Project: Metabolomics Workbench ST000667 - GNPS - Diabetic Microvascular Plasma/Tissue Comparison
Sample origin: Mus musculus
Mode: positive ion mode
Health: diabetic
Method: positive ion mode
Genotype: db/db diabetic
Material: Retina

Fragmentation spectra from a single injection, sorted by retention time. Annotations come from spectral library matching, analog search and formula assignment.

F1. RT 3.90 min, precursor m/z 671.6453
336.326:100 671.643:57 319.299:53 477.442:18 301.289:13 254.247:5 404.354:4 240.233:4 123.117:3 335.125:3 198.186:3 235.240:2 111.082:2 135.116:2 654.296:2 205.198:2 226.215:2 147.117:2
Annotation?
Composition C44H83N2O2+; not identified further.
Fragment ions: m/z 254.247 C16H32NO+; m/z 301.289 C22H37+; m/z 319.299 C22H39O+; m/z 336.326 C22H42NO+; m/z 477.442 C30H57N2O2+; m/z 671.643 C44H83N2O2+ precursor

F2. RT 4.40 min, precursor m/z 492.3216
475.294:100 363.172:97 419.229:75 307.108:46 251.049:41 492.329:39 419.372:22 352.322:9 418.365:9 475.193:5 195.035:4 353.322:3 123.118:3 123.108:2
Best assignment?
Ion C28H47NO4P+, likely [M+NH4]+ of C28H43O4P; structure open. Likely class: Organic phosphoric acids and derivatives.
Fragment ions: m/z 307.108 C16H20O4P+; m/z 363.172 C20H28O4P+; m/z 475.294 C28H44O4P+ (NH3 lost); m/z 492.329 C28H47NO4P+ precursor
Chance of each structure for C28H43O4P [M+NH4]+: bis(2,4-ditert-butylphenyl) hydrogen phosphate, CC(C)(C)c1ccc(OP(=O)(O)Oc2ccc(C(C)(C)C)cc2C(C)(C)C)c(C(C)(C)C)c1, p=42%; other, p=58%

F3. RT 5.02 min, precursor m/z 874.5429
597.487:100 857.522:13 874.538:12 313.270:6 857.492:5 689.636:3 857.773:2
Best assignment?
Fragments are those of a phosphatidylinositol. Mass fits PI 36:5, C45H77O13P, as [M+NH4]+.
Fragment ions: m/z 857.522 C45H78O13P+ (NH3 lost); m/z 874.538 C45H81NO13P+ precursor

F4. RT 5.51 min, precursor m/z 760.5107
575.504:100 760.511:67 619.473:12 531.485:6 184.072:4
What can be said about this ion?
[M+H]+ of PS 34:2, C40H74NO10P (rule-based lipid annotation).
Fragment ions: m/z 575.504 C37H67O4+; m/z 760.511 C40H75NO10P+ precursor

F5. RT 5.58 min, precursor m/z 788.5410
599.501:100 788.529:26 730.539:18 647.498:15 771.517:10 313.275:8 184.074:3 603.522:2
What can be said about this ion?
Level 3: PG 36:4 | C42H75O10P | [M+NH4]+.
Fragment ions: m/z 313.275 C19H37O3+; m/z 599.501 C39H67O4+; m/z 647.498 C36H72O7P+; m/z 730.539 C40H77NO8P+ (C2H2O2 lost); m/z 771.517 C42H76O10P+ (NH3 lost)

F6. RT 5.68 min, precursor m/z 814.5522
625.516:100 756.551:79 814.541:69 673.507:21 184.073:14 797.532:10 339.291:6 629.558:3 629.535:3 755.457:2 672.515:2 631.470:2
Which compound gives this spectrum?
Composition C44H81NO10P+; not identified further. Likely class: Glycerophospholipids.
Fragment ions: m/z 184.073 C5H15NO4P+; m/z 339.291 C21H39O3+; m/z 673.507 C41H69O7+; m/z 756.551 C42H79NO8P+ (C2H2O2 lost); m/z 797.532 C44H78O10P+ (NH3 lost)

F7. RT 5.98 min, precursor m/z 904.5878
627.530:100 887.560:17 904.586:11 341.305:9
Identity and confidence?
PI 38:4, C47H83O13P, [M+NH4]+; phosphatidylinositol by its class-specific fragments.
Fragment ions: m/z 341.305 C21H41O3+; m/z 887.560 C47H84O13P+ (NH3 lost); m/z 904.586 C47H87NO13P+ precursor

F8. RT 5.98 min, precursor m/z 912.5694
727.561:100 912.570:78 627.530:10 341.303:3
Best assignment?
Fragments are those of a phosphatidylserine. Mass fits PS 46:10, C52H82NO10P, as [M+H]+.

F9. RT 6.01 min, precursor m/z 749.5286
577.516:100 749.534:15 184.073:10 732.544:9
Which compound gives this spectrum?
Ion C40H78O10P+, likely [M+H]+ of C40H77O10P; structure open. Likely class: Glycerophospholipids.
Fragment ions: m/z 184.073 C9H12O4+•; m/z 577.516 C37H69O4+; m/z 749.534 C40H78O10P+ precursor

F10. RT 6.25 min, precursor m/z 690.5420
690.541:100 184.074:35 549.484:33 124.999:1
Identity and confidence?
Lipid PC O-30:1 (C38H76NO7P, [M+H]+); chains and positions are not fixed.
Fragment ions: m/z 184.074 C5H15NO4P+; m/z 690.541 C38H77NO7P+ precursor

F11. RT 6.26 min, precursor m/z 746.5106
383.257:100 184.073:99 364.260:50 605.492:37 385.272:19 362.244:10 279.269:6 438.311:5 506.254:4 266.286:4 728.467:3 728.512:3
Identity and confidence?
The ion is best explained as C43H73NO7P+.
Fragment ions: m/z 184.073 C5H15NO4P+; m/z 279.269 C19H35O+; m/z 362.244 C18H37NO4P+; m/z 364.260 C18H39NO4P+; m/z 438.311 C25H45NO3P+

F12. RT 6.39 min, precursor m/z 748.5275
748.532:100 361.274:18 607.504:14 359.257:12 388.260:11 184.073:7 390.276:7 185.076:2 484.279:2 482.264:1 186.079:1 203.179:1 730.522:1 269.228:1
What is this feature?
Composition C43H75NO7P+; not identified further. Likely class: Glycerophospholipids.
Fragment ions: m/z 184.073 C5H15NO4P+; m/z 203.179 C15H23+; m/z 359.257 C23H35O3+; m/z 361.274 C23H37O3+; m/z 388.260 C20H39NO4P+; m/z 390.276 C20H41NO4P+; m/z 482.264 C25H41NO6P+; m/z 748.532 C43H75NO7P+ precursor

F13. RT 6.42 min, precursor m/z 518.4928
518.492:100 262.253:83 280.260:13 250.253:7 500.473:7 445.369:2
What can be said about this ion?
Ion C34H64NO2+, likely [M+H-H2O]+ of C34H65NO3; structure open.
Fragment ions: m/z 250.253 C17H32N+; m/z 262.253 C18H32N+; m/z 518.492 C34H64NO2+ precursor

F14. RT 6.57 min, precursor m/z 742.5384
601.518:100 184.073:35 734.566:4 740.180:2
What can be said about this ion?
Composition C41H77NO8P+; not identified further. Likely class: Glycerophospholipids.
Fragment ions: m/z 184.073 C5H15NO4P+; m/z 601.518 C39H69O4+

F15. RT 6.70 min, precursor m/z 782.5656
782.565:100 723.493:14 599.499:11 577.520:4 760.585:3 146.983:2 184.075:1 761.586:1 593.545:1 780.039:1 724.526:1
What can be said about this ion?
Composition C42H82NNaO8P+; not identified further. Likely class: Glycerophospholipids.
Fragment ions: m/z 146.983 C2H5NaO4P+; m/z 184.075 C12H10NO+; m/z 577.520 C37H69O4+; m/z 723.493 C39H73NaO8P+ (C3H9N lost); m/z 782.565 C42H82NNaO8P+ precursor

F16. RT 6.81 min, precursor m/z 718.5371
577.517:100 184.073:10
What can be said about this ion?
Composition C39H77NO8P+; not identified further. Likely class: Glycerophospholipids.
Fragment ions: m/z 184.073 C5H15NO4P+; m/z 577.517 C37H69O4+

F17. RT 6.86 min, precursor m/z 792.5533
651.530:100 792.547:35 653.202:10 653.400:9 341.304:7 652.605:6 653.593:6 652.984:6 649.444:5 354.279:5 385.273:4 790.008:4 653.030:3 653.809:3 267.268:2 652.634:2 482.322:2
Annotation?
Fragments are those of a phosphatidylethanolamine. Mass fits PE 40:6, C45H78NO8P, as [M+H]+.
Fragment ions: m/z 341.304 C21H41O3+; m/z 652.605 C44H78NO2+; m/z 792.547 C45H79NO8P+ precursor

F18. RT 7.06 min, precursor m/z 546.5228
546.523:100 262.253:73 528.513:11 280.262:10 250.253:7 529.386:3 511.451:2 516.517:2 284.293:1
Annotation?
Composition C36H68NO2+; not identified further. Likely class: Fatty Acyls.
Fragment ions: m/z 250.253 C17H32N+; m/z 262.253 C18H32N+; m/z 280.262 C18H34NO+; m/z 528.513 C36H66NO+ (H2O lost); m/z 546.523 C36H68NO2+ precursor

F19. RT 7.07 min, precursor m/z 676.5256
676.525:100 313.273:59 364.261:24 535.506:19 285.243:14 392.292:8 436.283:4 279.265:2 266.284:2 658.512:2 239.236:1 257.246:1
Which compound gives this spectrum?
[M+H]+ of C37H74NO7P. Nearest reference: PE O-32:1; the fit is partial.
Fragment ions: m/z 239.236 C16H31O+; m/z 257.246 C16H33O2+; m/z 266.284 C18H36N+; m/z 285.243 C17H33O3+; m/z 313.273 C19H37O3+; m/z 364.261 C18H39NO4P+; m/z 392.292 C20H43NO4P+; m/z 676.525 C37H75NO7P+ precursor

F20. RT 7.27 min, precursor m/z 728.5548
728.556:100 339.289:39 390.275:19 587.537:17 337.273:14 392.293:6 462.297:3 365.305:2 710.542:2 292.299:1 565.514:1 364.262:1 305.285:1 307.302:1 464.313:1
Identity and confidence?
Ion C41H79NO7P+, likely [M+H]+ of C41H78NO7P; structure open. Likely class: Glycerophospholipids.
Fragment ions: m/z 337.273 C21H37O3+; m/z 339.289 C21H39O3+; m/z 365.305 C23H41O3+; m/z 390.275 C20H41NO4P+; m/z 462.297 C23H45NO6P+; m/z 587.537 C39H71O3+; m/z 728.556 C41H79NO7P+ precursor
